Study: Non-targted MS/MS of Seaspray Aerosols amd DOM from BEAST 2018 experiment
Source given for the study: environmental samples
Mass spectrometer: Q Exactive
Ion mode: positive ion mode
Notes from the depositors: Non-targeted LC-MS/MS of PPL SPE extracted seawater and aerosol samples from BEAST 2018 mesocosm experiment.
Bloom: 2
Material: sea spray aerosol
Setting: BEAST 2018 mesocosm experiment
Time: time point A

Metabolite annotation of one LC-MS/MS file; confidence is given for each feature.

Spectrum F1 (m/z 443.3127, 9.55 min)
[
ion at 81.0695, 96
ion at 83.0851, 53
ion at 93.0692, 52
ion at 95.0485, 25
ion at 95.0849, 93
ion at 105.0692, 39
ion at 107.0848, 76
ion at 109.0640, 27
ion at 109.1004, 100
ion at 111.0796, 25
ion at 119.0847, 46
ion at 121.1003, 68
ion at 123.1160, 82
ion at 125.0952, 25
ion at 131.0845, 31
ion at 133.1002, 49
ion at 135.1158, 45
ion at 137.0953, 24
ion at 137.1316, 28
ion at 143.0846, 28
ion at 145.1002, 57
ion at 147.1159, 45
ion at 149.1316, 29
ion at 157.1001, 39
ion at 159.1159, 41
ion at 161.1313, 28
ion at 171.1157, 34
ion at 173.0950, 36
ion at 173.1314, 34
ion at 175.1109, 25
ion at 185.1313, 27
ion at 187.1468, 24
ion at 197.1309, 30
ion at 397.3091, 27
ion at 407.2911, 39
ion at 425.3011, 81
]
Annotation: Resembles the [M+H]+ spectrum of Bufalin (CC12CCC(O)CC1CCC1C2CCC2(C)C(c3ccc(=O)oc3)CCC12O, m/z 387.2530); the precursor differs by +C4H8. Formula C28H42O4, [M+H]+. Treat the relationship as a lead only.
Peak assignments: 81.0695: C6H9+; 83.0851: C6H11+; 93.0692: C7H9+; 95.0849: C7H11+; 105.0692: C8H9+; 107.0848: C8H11+; 109.1004: C8H13+; 119.0847: C9H11+; 121.1003: C9H13+; 123.1160: C9H15+; 131.0845: C10H11+; 133.1002: C10H13+; 135.1158: C10H15+; 137.1316: C10H17+; 143.0846: C11H11+; 145.1002: C11H13+; 147.1159: C11H15+; 149.1316: C11H17+; 157.1001: C12H13+; 159.1159: C12H15+; 161.1313: C12H17+; 171.1157: C13H15+; 173.0950: C12H13O+; 173.1314: C13H17+; 185.1313: C14H17+; 187.1468: C14H19+; 197.1309: C15H17+; 407.2911: C28H39O2+; 425.3011: C28H41O3+

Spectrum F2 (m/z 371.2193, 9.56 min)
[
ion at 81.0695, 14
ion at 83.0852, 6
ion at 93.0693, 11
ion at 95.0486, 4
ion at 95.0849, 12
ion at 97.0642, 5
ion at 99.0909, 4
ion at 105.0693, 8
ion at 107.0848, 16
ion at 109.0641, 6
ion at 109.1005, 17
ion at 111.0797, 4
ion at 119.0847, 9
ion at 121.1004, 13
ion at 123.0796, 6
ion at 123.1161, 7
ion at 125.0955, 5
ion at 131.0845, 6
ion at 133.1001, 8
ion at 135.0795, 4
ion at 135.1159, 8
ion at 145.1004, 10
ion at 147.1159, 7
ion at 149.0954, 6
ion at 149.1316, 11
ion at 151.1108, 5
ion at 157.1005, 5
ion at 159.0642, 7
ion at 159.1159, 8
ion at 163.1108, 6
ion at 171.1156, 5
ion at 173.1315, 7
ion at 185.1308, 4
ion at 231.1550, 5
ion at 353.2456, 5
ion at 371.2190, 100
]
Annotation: Level 4: C23H31O4+.
Peak assignments: 81.0695: C6H9+; 83.0852: C6H11+; 93.0693: C7H9+; 95.0486: C6H7O+; 95.0849: C7H11+; 97.0642: C6H9O+; 105.0693: C8H9+; 107.0848: C8H11+; 109.0641: C7H9O+; 109.1005: C8H13+; 111.0797: C7H11O+; 119.0847: C9H11+; 121.1004: C9H13+; 123.0796: C8H11O+; 123.1161: C9H15+; 125.0955: C8H13O+; 131.0845: C10H11+; 133.1001: C10H13+; 135.0795: C9H11O+; 135.1159: C10H15+; 145.1004: C11H13+; 147.1159: C11H15+; 149.0954: C10H13O+; 149.1316: C11H17+; 151.1108: C10H15O+; 157.1005: C12H13+; 159.0642: C7H11O4+; 159.1159: C12H15+; 163.1108: C11H15O+; 171.1156: C13H15+; 173.1315: C13H17+; 185.1308: C14H17+; 371.2190: precursor

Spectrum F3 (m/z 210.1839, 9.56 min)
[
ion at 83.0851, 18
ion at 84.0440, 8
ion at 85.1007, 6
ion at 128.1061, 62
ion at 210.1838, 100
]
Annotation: Ion formula C13H24NO+; adduct and structure open. Confidence 1.00.
Peak assignments: 83.0851: C6H11+; 84.0440: C4H6NO+; 85.1007: C6H13+; 128.1061: C7H14NO+; 210.1838: precursor

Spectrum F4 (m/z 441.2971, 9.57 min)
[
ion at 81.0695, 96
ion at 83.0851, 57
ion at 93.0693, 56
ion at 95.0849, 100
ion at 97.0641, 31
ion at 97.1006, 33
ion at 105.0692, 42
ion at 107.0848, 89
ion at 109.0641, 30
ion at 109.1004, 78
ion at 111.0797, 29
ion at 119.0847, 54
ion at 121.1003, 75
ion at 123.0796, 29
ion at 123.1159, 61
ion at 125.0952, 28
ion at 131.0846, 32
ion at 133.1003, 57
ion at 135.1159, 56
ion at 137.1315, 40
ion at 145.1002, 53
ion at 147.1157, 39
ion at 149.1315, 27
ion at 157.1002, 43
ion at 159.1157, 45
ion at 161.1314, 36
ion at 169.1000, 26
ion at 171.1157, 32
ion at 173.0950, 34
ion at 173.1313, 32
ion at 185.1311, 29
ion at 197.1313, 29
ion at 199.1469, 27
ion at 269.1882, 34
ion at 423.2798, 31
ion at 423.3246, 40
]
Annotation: Ion formula C28H41O4+; adduct and structure open. Confidence 0.98.
Peak assignments: 81.0695: C6H9+; 83.0851: C6H11+; 93.0693: C7H9+; 95.0849: C7H11+; 97.0641: C6H9O+; 97.1006: C7H13+; 105.0692: C8H9+; 107.0848: C8H11+; 109.0641: C7H9O+; 109.1004: C8H13+; 111.0797: C7H11O+; 119.0847: C9H11+; 121.1003: C9H13+; 123.0796: C8H11O+; 123.1159: C9H15+; 125.0952: C8H13O+; 131.0846: C10H11+; 133.1003: C10H13+; 135.1159: C10H15+; 137.1315: C10H17+; 145.1002: C11H13+; 147.1157: C11H15+; 149.1315: C11H17+; 157.1002: C12H13+; 159.1157: C12H15+; 161.1314: C12H17+; 169.1000: C13H13+; 171.1157: C13H15+; 173.0950: C12H13O+; 173.1313: C13H17+; 185.1311: C14H17+; 197.1313: C15H17+; 199.1469: C15H19+; 269.1882: C19H25O+

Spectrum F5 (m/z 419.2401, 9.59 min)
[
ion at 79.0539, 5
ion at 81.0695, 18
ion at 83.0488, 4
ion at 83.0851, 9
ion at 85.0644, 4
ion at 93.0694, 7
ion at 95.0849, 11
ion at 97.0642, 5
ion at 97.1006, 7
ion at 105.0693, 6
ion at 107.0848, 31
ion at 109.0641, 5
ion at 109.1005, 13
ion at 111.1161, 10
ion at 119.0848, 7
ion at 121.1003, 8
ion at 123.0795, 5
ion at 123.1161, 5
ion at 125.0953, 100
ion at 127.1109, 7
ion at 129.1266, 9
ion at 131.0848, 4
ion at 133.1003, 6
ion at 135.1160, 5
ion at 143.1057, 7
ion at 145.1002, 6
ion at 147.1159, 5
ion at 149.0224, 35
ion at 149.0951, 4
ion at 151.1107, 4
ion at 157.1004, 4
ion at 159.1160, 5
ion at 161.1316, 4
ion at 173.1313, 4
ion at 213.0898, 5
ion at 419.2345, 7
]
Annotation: Ion formula probably C24H35O6+. Confidence 0.85.
Peak assignments: 79.0539: C6H7+; 81.0695: C6H9+; 83.0488: C5H7O+; 83.0851: C6H11+; 85.0644: C5H9O+; 93.0694: C7H9+; 95.0849: C7H11+; 97.0642: C6H9O+; 97.1006: C7H13+; 105.0693: C8H9+; 107.0848: C8H11+; 109.0641: C7H9O+; 109.1005: C8H13+; 111.1161: C8H15+; 119.0848: C9H11+; 121.1003: C9H13+; 123.0795: C8H11O+; 123.1161: C9H15+; 125.0953: C8H13O+; 127.1109: C8H15O+; 129.1266: C8H17O+; 133.1003: C10H13+; 135.1160: C10H15+; 143.1057: C8H15O2+; 145.1002: C11H13+; 147.1159: C11H15+; 149.0224: C8H5O3+; 149.0951: C10H13O+; 151.1107: C10H15O+; 157.1004: C12H13+; 159.1160: C12H15+; 161.1316: C12H17+; 173.1313: C13H17+; 213.0898: C14H13O2+

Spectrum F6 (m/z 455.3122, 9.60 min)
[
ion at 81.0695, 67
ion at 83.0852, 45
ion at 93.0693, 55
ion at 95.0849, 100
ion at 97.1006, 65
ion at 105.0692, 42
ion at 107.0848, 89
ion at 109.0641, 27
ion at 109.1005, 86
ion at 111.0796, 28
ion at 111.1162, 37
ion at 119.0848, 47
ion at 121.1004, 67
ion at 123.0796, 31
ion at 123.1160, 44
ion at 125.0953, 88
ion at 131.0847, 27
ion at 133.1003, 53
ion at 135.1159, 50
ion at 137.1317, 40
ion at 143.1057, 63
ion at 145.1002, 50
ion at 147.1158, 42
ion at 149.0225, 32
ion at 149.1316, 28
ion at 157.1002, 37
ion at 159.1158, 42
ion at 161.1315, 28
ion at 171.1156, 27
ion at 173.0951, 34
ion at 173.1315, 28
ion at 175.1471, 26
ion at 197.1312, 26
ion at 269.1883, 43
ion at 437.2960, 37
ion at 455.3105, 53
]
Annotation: Ion formula C29H43O4+; adduct and structure open. Confidence 0.99.
Peak assignments: 81.0695: C6H9+; 83.0852: C6H11+; 93.0693: C7H9+; 95.0849: C7H11+; 97.1006: C7H13+; 105.0692: C8H9+; 107.0848: C8H11+; 109.0641: C7H9O+; 109.1005: C8H13+; 111.0796: C7H11O+; 111.1162: C8H15+; 119.0848: C9H11+; 121.1004: C9H13+; 123.0796: C8H11O+; 123.1160: C9H15+; 125.0953: C8H13O+; 131.0847: C10H11+; 133.1003: C10H13+; 135.1159: C10H15+; 137.1317: C10H17+; 143.1057: C8H15O2+; 145.1002: C11H13+; 147.1158: C11H15+; 149.0225: C8H5O3+; 149.1316: C11H17+; 157.1002: C12H13+; 159.1158: C12H15+; 161.1315: C12H17+; 171.1156: C13H15+; 173.0951: C12H13O+; 173.1315: C13H17+; 175.1471: C13H19+; 197.1312: C15H17+; 269.1883: C19H25O+; 455.3105: precursor

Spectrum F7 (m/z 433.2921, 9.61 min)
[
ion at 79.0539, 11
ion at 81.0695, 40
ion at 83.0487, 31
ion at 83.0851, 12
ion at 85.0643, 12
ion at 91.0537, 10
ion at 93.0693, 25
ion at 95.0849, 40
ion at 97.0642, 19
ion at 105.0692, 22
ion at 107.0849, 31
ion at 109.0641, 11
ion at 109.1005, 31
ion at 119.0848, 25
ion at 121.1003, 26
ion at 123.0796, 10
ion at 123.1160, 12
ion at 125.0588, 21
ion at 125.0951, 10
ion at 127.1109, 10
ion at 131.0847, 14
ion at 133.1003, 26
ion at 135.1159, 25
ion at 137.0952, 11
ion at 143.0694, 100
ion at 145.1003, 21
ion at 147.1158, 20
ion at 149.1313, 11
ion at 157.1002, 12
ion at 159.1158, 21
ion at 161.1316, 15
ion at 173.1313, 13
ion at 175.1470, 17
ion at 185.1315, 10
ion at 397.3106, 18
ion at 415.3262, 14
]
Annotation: Ion formula C26H41O5+; adduct and structure open. Confidence 1.00.
Peak assignments: 79.0539: C6H7+; 81.0695: C6H9+; 83.0487: C5H7O+; 83.0851: C6H11+; 85.0643: C5H9O+; 91.0537: C7H7+; 93.0693: C7H9+; 95.0849: C7H11+; 97.0642: C6H9O+; 105.0692: C8H9+; 107.0849: C8H11+; 109.0641: C7H9O+; 109.1005: C8H13+; 119.0848: C9H11+; 121.1003: C9H13+; 123.0796: C8H11O+; 123.1160: C9H15+; 125.0588: C7H9O2+; 125.0951: C8H13O+; 127.1109: C8H15O+; 131.0847: C10H11+; 133.1003: C10H13+; 135.1159: C10H15+; 137.0952: C9H13O+; 143.0694: C7H11O3+; 145.1003: C11H13+; 147.1158: C11H15+; 149.1313: C11H17+; 157.1002: C12H13+; 159.1158: C12H15+; 161.1316: C12H17+; 173.1313: C13H17+; 175.1470: C13H19+; 185.1315: C14H17+

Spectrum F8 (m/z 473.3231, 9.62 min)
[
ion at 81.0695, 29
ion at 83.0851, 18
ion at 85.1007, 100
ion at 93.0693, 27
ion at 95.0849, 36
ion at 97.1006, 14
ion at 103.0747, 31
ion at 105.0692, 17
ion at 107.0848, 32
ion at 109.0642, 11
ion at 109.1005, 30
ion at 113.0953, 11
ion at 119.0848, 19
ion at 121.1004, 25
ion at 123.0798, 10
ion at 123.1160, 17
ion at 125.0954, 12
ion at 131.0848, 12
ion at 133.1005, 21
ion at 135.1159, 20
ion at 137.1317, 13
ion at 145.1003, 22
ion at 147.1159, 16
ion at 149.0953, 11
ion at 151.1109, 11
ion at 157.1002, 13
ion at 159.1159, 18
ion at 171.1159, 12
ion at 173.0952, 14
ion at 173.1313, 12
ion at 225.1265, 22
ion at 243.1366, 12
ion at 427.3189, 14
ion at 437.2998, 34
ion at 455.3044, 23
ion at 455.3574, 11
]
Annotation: Ion formula C29H45O5+; adduct and structure open. Confidence 0.98.
Peak assignments: 81.0695: C6H9+; 83.0851: C6H11+; 85.1007: C6H13+; 93.0693: C7H9+; 95.0849: C7H11+; 97.1006: C7H13+; 103.0747: C5H11O2+; 105.0692: C8H9+; 107.0848: C8H11+; 109.0642: C7H9O+; 109.1005: C8H13+; 113.0953: C7H13O+; 119.0848: C9H11+; 121.1004: C9H13+; 123.0798: C8H11O+; 123.1160: C9H15+; 125.0954: C8H13O+; 131.0848: C10H11+; 133.1005: C10H13+; 135.1159: C10H15+; 137.1317: C10H17+; 145.1003: C11H13+; 147.1159: C11H15+; 149.0953: C10H13O+; 151.1109: C10H15O+; 157.1002: C12H13+; 159.1159: C12H15+; 171.1159: C13H15+; 173.0952: C12H13O+; 173.1313: C13H17+; 225.1265: C16H17O+; 243.1366: C16H19O2+; 427.3189: C28H43O3+

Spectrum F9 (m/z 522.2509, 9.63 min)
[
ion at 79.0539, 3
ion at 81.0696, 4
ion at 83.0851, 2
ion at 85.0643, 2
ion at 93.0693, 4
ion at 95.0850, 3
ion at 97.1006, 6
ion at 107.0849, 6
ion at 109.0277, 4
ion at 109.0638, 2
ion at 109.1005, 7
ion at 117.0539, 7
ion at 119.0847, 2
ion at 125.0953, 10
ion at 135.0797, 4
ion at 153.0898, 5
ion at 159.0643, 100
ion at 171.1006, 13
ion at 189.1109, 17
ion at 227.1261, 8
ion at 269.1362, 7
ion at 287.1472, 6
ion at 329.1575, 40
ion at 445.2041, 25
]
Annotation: Ion C23H40NO12+, likely [M+NH4]+ of C23H36O12; structure open. Class: Carboxylic acids and derivatives. Confidence 1.00.
Peak assignments: 93.0693: C7H9+; 97.1006: C7H13+; 107.0849: C8H11+; 109.0277: C6H5O2+; 109.1005: C8H13+; 117.0539: C5H9O3+; 125.0953: C8H13O+; 153.0898: C9H13O2+; 159.0643: C7H11O4+; 171.1006: C9H15O3+; 189.1109: C9H17O4+; 227.1261: C12H19O4+; 269.1362: C14H21O5+; 287.1472: C14H23O6+; 329.1575: C16H25O7+; 445.2041: C21H33O10+

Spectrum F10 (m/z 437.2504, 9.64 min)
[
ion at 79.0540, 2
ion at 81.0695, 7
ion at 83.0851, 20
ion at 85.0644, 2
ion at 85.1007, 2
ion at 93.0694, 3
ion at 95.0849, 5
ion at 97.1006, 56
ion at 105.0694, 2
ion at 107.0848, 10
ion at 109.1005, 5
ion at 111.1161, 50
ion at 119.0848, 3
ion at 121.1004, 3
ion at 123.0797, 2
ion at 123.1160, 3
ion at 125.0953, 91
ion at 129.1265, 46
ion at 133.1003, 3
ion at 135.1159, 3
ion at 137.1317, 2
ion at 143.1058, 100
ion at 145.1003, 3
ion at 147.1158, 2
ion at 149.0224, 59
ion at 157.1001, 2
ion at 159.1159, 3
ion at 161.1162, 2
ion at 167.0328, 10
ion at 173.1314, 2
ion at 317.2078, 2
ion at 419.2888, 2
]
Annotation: Ion C24H37O7+, likely [M+H]+ of C24H36O7; structure open. Confidence 0.90.
Peak assignments: 81.0695: C6H9+; 83.0851: C6H11+; 95.0849: C7H11+; 97.1006: C7H13+; 107.0848: C8H11+; 109.1005: C8H13+; 111.1161: C8H15+; 125.0953: C8H13O+; 129.1265: C8H17O+; 143.1058: C8H15O2+; 149.0224: C8H5O3+; 167.0328: C8H7O4+

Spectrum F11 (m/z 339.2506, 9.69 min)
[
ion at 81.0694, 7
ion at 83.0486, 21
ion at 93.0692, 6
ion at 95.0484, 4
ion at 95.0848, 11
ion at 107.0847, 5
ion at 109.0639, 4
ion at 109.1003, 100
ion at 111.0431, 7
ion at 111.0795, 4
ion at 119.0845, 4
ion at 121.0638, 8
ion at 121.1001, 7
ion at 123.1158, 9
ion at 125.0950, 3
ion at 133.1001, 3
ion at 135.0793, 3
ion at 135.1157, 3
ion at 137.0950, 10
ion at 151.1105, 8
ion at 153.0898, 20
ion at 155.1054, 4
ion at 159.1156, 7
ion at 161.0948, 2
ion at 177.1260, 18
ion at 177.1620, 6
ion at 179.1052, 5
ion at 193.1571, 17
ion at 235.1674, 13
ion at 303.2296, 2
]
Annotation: Ion C20H35O4+, likely [M+H]+ of C20H34O4; structure open. Confidence 0.80.
Peak assignments: 81.0694: C6H9+; 83.0486: C5H7O+; 93.0692: C7H9+; 95.0484: C6H7O+; 95.0848: C7H11+; 107.0847: C8H11+; 109.1003: C8H13+; 111.0431: C6H7O2+; 119.0845: C9H11+; 121.0638: C8H9O+; 121.1001: C9H13+; 123.1158: C9H15+; 137.0950: C9H13O+; 151.1105: C10H15O+; 153.0898: C9H13O2+; 159.1156: C12H15+; 177.1260: C12H17O+; 177.1620: C13H21+; 179.1052: C11H15O2+; 193.1571: C13H21O+; 235.1674: C15H23O2+

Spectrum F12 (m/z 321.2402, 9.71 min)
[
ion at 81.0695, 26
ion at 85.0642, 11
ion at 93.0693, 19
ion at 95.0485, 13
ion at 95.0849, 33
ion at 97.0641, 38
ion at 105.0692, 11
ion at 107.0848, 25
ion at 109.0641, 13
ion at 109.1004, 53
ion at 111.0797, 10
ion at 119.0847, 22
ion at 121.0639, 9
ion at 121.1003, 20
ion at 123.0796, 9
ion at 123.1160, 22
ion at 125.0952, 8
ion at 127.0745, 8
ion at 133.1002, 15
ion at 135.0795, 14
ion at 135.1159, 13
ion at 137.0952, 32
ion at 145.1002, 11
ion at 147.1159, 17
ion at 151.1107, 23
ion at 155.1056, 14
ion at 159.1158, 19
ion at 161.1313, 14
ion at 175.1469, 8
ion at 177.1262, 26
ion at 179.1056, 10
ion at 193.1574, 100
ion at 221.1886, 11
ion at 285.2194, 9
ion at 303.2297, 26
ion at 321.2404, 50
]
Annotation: Ion formula C20H33O3+; adduct and structure open. Confidence 1.00.
Peak assignments: 81.0695: C6H9+; 85.0642: C5H9O+; 93.0693: C7H9+; 95.0485: C6H7O+; 95.0849: C7H11+; 97.0641: C6H9O+; 105.0692: C8H9+; 107.0848: C8H11+; 109.0641: C7H9O+; 109.1004: C8H13+; 111.0797: C7H11O+; 119.0847: C9H11+; 121.0639: C8H9O+; 121.1003: C9H13+; 123.0796: C8H11O+; 123.1160: C9H15+; 125.0952: C8H13O+; 127.0745: C7H11O2+; 133.1002: C10H13+; 135.0795: C9H11O+; 135.1159: C10H15+; 137.0952: C9H13O+; 145.1002: C11H13+; 147.1159: C11H15+; 151.1107: C10H15O+; 155.1056: C9H15O2+; 159.1158: C12H15+; 161.1313: C12H17+; 175.1469: C13H19+; 177.1262: C12H17O+; 179.1056: C11H15O2+; 193.1574: C13H21O+; 221.1886: C15H25O+; 285.2194: C20H29O+; 303.2297: C20H31O2+; 321.2404: precursor

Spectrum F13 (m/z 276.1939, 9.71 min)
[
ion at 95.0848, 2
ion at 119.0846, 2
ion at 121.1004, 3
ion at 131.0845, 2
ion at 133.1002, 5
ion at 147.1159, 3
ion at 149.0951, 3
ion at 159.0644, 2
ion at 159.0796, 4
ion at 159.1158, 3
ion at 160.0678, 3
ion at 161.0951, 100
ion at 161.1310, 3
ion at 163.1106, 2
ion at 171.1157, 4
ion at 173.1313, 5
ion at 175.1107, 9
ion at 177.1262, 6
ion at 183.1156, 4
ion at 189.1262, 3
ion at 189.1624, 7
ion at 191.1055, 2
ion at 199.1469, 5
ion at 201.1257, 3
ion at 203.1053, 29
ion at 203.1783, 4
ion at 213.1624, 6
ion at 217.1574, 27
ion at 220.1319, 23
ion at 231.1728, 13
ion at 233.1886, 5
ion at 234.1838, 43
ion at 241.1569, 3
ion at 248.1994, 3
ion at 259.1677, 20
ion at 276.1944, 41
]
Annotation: Ion formula C17H26NO2+; adduct and structure open. Confidence 0.98.
Peak assignments: 133.1002: C10H13+; 161.0951: C11H13O+; 173.1313: C13H17+; 175.1107: C12H15O+; 177.1262: C12H17O+; 183.1156: C14H15+; 189.1624: C14H21+; 199.1469: C15H19+; 203.1053: C13H15O2+; 213.1624: C16H21+; 217.1574: C15H21O+; 220.1319: C13H18NO2+; 231.1728: C16H23O+; 233.1886: C16H25O+; 234.1838: C15H24NO+; 259.1677: C17H23O2+; 276.1944: precursor

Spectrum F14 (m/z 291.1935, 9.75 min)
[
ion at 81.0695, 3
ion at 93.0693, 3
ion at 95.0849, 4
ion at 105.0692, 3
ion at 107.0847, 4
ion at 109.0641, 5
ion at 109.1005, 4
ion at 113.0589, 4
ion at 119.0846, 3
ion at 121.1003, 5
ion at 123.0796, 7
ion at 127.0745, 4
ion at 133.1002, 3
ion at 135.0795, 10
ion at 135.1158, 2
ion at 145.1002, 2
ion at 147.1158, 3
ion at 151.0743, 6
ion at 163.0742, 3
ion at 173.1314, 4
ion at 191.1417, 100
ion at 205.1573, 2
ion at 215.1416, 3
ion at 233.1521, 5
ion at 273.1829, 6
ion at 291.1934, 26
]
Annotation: Ion formula C18H27O3+; adduct and structure open. Confidence 1.00.
Peak assignments: 107.0847: C8H11+; 109.0641: C7H9O+; 113.0589: C6H9O2+; 121.1003: C9H13+; 123.0796: C8H11O+; 135.0795: C9H11O+; 151.0743: C9H11O2+; 191.1417: C13H19O+; 233.1521: C15H21O2+; 273.1829: C18H25O2+; 291.1934: precursor

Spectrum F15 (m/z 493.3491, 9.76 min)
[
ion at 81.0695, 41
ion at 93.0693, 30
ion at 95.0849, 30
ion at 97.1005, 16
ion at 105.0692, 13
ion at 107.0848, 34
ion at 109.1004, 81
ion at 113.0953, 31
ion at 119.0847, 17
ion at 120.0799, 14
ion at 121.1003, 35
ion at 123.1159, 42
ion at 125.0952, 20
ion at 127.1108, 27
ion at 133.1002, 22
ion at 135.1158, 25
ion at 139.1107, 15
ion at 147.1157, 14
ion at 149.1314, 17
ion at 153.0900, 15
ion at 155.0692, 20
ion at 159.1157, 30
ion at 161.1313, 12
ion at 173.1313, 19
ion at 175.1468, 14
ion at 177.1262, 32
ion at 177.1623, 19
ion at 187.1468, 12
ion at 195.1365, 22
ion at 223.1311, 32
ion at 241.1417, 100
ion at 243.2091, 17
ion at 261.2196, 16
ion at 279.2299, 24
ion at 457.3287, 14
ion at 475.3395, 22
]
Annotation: Precursor ion composition C29H49O6+; no structure assigned.
Peak assignments: 81.0695: C6H9+; 93.0693: C7H9+; 95.0849: C7H11+; 97.1005: C7H13+; 105.0692: C8H9+; 107.0848: C8H11+; 109.1004: C8H13+; 113.0953: C7H13O+; 119.0847: C9H11+; 121.1003: C9H13+; 123.1159: C9H15+; 125.0952: C8H13O+; 127.1108: C8H15O+; 133.1002: C10H13+; 135.1158: C10H15+; 139.1107: C9H15O+; 147.1157: C11H15+; 149.1314: C11H17+; 153.0900: C9H13O2+; 155.0692: C8H11O3+; 159.1157: C12H15+; 161.1313: C12H17+; 173.1313: C13H17+; 175.1468: C13H19+; 177.1262: C12H17O+; 177.1623: C13H21+; 187.1468: C14H19+; 195.1365: C12H19O2+; 223.1311: C13H19O3+; 241.1417: C13H21O4+; 243.2091: C18H27+; 261.2196: C18H29O+; 279.2299: C18H31O2+; 457.3287: C29H45O4+; 475.3395: C29H47O5+

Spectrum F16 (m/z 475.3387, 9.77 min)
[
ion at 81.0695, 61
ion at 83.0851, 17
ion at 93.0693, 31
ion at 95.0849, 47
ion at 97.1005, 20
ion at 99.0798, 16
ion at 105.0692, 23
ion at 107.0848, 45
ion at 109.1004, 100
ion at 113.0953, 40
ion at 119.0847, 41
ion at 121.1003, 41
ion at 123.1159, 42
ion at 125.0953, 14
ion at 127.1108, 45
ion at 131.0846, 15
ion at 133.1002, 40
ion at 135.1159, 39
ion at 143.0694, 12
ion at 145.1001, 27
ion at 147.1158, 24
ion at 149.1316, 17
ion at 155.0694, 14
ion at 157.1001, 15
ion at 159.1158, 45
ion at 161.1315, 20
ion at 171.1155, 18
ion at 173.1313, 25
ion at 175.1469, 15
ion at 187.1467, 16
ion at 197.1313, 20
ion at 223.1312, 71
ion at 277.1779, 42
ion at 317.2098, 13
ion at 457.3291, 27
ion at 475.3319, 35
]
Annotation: Ion formula C29H47O5+; adduct and structure open. Confidence 0.98.
Peak assignments: 81.0695: C6H9+; 83.0851: C6H11+; 93.0693: C7H9+; 95.0849: C7H11+; 97.1005: C7H13+; 99.0798: C6H11O+; 105.0692: C8H9+; 107.0848: C8H11+; 109.1004: C8H13+; 113.0953: C7H13O+; 119.0847: C9H11+; 121.1003: C9H13+; 123.1159: C9H15+; 125.0953: C8H13O+; 127.1108: C8H15O+; 131.0846: C10H11+; 133.1002: C10H13+; 135.1159: C10H15+; 143.0694: C7H11O3+; 145.1001: C11H13+; 147.1158: C11H15+; 149.1316: C11H17+; 155.0694: C8H11O3+; 157.1001: C12H13+; 159.1158: C12H15+; 161.1315: C12H17+; 171.1155: C13H15+; 173.1313: C13H17+; 175.1469: C13H19+; 187.1467: C14H19+; 197.1313: C15H17+; 223.1312: C13H19O3+; 277.1779: C17H25O3+; 317.2098: C20H29O3+; 457.3291: C29H45O4+

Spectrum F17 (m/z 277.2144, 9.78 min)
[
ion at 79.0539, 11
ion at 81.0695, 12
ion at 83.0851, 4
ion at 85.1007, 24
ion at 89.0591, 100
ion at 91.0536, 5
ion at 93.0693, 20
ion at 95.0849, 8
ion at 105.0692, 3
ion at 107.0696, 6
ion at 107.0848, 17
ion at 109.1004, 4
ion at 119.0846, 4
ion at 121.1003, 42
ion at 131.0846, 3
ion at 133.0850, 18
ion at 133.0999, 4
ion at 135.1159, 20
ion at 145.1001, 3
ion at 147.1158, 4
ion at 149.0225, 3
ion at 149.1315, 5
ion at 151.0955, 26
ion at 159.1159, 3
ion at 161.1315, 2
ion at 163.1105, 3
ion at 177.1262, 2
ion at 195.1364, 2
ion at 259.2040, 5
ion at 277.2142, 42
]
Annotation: Ion formula C18H29O2+; adduct and structure open. Confidence 1.00.
Peak assignments: 79.0539: C6H7+; 81.0695: C6H9+; 83.0851: C6H11+; 85.1007: C6H13+; 91.0536: C7H7+; 93.0693: C7H9+; 95.0849: C7H11+; 107.0848: C8H11+; 109.1004: C8H13+; 121.1003: C9H13+; 133.0999: C10H13+; 135.1159: C10H15+; 149.1315: C11H17+; 259.2040: C18H27O+; 277.2142: precursor

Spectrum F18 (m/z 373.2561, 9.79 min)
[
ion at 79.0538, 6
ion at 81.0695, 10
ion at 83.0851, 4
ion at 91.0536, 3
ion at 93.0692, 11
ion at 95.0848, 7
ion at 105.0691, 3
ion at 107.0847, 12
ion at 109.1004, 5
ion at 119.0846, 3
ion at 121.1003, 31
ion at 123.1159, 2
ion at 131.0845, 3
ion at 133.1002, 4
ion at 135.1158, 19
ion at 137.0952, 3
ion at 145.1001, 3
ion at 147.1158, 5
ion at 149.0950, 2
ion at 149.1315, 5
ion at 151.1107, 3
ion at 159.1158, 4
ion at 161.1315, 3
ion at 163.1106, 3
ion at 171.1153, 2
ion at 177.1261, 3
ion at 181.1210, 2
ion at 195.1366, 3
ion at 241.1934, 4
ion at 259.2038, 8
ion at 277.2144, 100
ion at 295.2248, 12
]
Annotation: Ion C20H37O6+, likely [M+H]+ of C20H36O6; structure open. Confidence 0.94.
Peak assignments: 79.0538: C6H7+; 81.0695: C6H9+; 93.0692: C7H9+; 95.0848: C7H11+; 107.0847: C8H11+; 109.1004: C8H13+; 121.1003: C9H13+; 133.1002: C10H13+; 135.1158: C10H15+; 147.1158: C11H15+; 149.1315: C11H17+; 159.1158: C12H15+; 241.1934: C18H25+; 259.2038: C18H27O+; 277.2144: C18H29O2+; 295.2248: C18H31O3+
